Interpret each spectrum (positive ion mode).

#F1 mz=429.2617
81.0705 5 C6H9+
105.0705 5 C8H9+
107.0860 5 C8H11+
121.1016 5 C9H13+
133.1015 6 C10H13+
145.1014 6 C11H13+
147.1169 7 C11H15+
159.1170 6 C12H15+
173.1325 5 C13H17+
213.1640 5 C16H21+
269.2266 11 C20H29+
309.2190 100 C20H30NaO+
369.2404 89 C22H34NaO3+
429.2617 10 C24H38NaO5+ precursor
Result: Likely formula C24H38O5 ([M+Na]+, ion C24H38NaO5+). tR 6.7 min.

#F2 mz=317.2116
79.0548 20 C6H7+
81.0705 22 C6H9+
91.0547 32 C7H7+
95.0496 22 C6H7O+
95.0865 18 C7H11+
105.0704 45 C8H9+
107.0496 49 C7H7O+
113.0601 100 C6H9O2+
117.0709 17 C9H9+
119.0862 18 C9H11+
133.0650 89 C9H9O+
141.0556 17 C7H9O3+
147.0810 14 C10H11O+
317.2123 19 C20H29O3+ precursor
Result: Composition C20H29O3+; not identified further. tR 6.7 min.

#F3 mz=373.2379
81.0706 4
95.0861 7 C7H11+
109.1015 6 C8H13+
121.1019 4
123.1172 4
135.0441 6 C8H7O2+
137.0597 17 C8H9O2+
163.0391 15 C9H7O3+
181.0497 100 C9H9O4+
191.1795 23 C14H23+
195.0659 4 C10H11O4+
327.2323 39 C22H31O2+
355.2271 14 C23H31O3+
373.2363 5 C23H33O4+ precursor
Result: Composition C23H33O4+; not identified further. tR 6.4 min.

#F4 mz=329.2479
81.0706 12 C6H9+
95.0860 14 C7H11+
109.1015 12 C8H13+
145.1014 12 C11H13+
157.1014 26 C12H13+
159.1171 16 C12H15+
171.1169 28 C13H15+
173.1325 12 C13H17+
185.1326 19 C14H17+
189.1637 10 C14H21+
199.1485 20 C15H19+
213.1639 46 C16H21+
227.1792 24
269.2266 100 C20H29+
Result: Composition C22H33O2+; not identified further. tR 6.2 min.

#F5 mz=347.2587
81.0705 4 C6H9+
93.0704 4 C7H9+
95.0861 3 C7H11+
107.0862 5 C8H11+
109.0652 4 C7H9O+
119.0859 3 C9H11+
121.1011 4 C9H13+
123.0809 8 C8H11O+
135.0806 17 C9H11O+
177.1275 25 C12H17O+
179.1430 7 C12H19O+
191.1436 5 C13H19O+
291.1955 4 C18H27O3+
347.2583 100 C22H35O3+ precursor
Result: Composition C22H35O3+; not identified further. tR 6.5 min.
Ranked candidates for C22H34O3 [M+H]+: CCCC=Cc1oc(C=CCCCCCCCCC(=O)O)c(C)c1C (in silico), p=0.10 | none of these, p=0.90

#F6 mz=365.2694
81.0706 8 C6H9+
95.0861 7 C7H11+
107.0858 11 C8H11+
109.0651 17 C7H9O+
119.0860 9 C9H11+
121.1016 8 C9H13+
123.0807 12 C8H11O+
261.1857 10 C17H25O2+
277.2163 61 C18H29O2+
279.1956 16 C17H27O3+
295.2263 14
329.2482 11 C22H33O2+
347.2586 100 C22H35O3+
365.2700 22 C22H37O4+ precursor
Result: Composition C22H37O4+; not identified further. tR 5.9 min.

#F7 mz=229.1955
81.0705 21 C6H9+
95.0862 16 C7H11+
105.0704 18 C8H9+
107.0859 14 C8H11+
119.0857 10 C9H11+
121.1015 12 C9H13+
131.0856 11 C10H11+
133.1012 12 C10H13+
145.1012 17 C11H13+
147.1171 25 C11H15+
159.1171 31 C12H15+
173.1329 36 C13H17+
187.1482 13 C14H19+
229.1953 100 C17H25+ precursor
Result: Composition C17H25+; not identified further. tR 6.2 min.

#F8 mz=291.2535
85.1018 23 C6H13+
89.0604 100
90.9768 5
133.0863 21
151.0968 17 C6H15O4+
250.1772 6
255.8617 6
273.7652 5
Result: Likely formula C16H34O4 ([M+H]+, ion C16H35O4+). Likely class: Organooxygen compounds. tR 6.2 min.
Ranked candidates for C16H34O4 [M+H]+: 2-[2-(2-decoxyethoxy)ethoxy]ethanol, CCCCCCCCCCOCCOCCOCCO, p=0.30 | 2-[2-[2-(8-methylnonoxy)ethoxy]ethoxy]ethanol, CC(C)CCCCCCCOCCOCCOCCO, p=0.16 | 2-[2-[2-(7-methylnonoxy)ethoxy]ethoxy]ethanol, CCC(C)CCCCCCOCCOCCOCCO, p=0.06 | 2-[2-[2-(3-methylnonoxy)ethoxy]ethoxy]ethanol, CCCCCCC(C)CCOCCOCCOCCO, p=0.06 | none of these, p=0.42

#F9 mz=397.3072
83.0862 7 C6H11+
84.0450 30 C4H6NO+
97.1017 8 C7H13+
102.0555 5 C4H8NO2+
111.1172 4 C8H15+
129.0661 6 C5H9N2O2+
130.0501 100 C5H8NO3+
143.0816 4
144.0657 6 C6H10NO3+
171.0766 5 C7H11N2O3+
172.0606 49 C7H10NO4+
189.0872 14 C7H13N2O4+
292.2639 5 C19H34NO+
397.3070 10 C22H41N2O4+ precursor
Result: Likely formula C22H40N2O4 ([M+H]+, ion C22H41N2O4+). Likely class: Carboxylic acids and derivatives. tR 6.3 min.

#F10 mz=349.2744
93.0705 4 C7H9+
95.0861 5 C7H11+
107.0859 5 C8H11+
119.0862 6 C9H11+
121.1015 5 C9H13+
133.1015 9 C10H13+
135.0806 5 C9H11O+
135.1172 5 C10H15+
149.0960 4
175.1489 6 C13H19+
179.1428 4
191.1433 11 C13H19O+
303.2686 18 C21H35O+
331.2633 100 C22H35O2+
Result: Composition C22H37O3+; not identified further. tR 5.9 min.
Ranked candidates for C22H36O3 [M+H]+: CC=Cc1oc(CCCCCCCCCCCCC(=O)O)c(C)c1C (in silico), p=0.06 | CCCC=Cc1oc(CCCCCCCCCCC(=O)O)c(C)c1C, p=0.06 | none of these, p=0.88

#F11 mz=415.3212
81.0705 14 C6H9+
95.0861 11 C7H11+
97.0653 100 C6H9O+
109.0652 83 C7H9O+
109.1017 14 C8H13+
119.0859 27 C9H11+
121.1016 13 C9H13+
147.1171 9 C11H15+
175.1483 8 C13H19+
253.1956 15 C19H25+
271.2055 26
281.2262 12
299.2371 59 C21H31O+
415.3208 72 C27H43O3+ precursor
Result: Composition C27H43O3+; not identified further. Likely class: Steroids and steroid derivatives. tR 6.0 min.

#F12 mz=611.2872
407.2233 4
421.2378 12
451.2142 8
465.2276 13
466.2333 5
479.2419 4 C27H33N3O5+•
494.2684 6
507.2758 3
537.2497 7 C32H33N4O4+
538.2607 17 C34H36NO5+
551.2640 5
565.2832 9 C34H37N4O4+
567.2977 35 C34H39N4O4+
611.2863 100 C35H39N4O6+ precursor
Result: Likely formula C35H38N4O6 ([M+H]+, ion C35H39N4O6+). Likely class: Tetrapyrroles and derivatives. tR 6.4 min.
Ranked candidates for C35H38N4O6 [M+H]+: CCC1=C(C)C2=NC1=CC1=NC(=C(CC(=O)OC)C3=NC(=CC4=NC(=C2)C(CC)=C4C)C(C)C3CCC(=O)O)C(C(=O)O)=C1C (in silico), p=0.06 | CCC1c2cc3[nH]c4c(c3C)C(=O)C(C(=O)O)c4c3nc(cc4[nH]c(cc(n2)C1C)c(C(C)=O)c4C)C(C)C3CCC(=O)OC, p=0.06 | none of these, p=0.88

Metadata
Species: Stachytarpheta cayennensis
Instrument: Q Exactive
Latitude and longitude as deposited: 21.65 N, 158.07 W
Material: plant
Extract: methanol-water (4:1)
Method: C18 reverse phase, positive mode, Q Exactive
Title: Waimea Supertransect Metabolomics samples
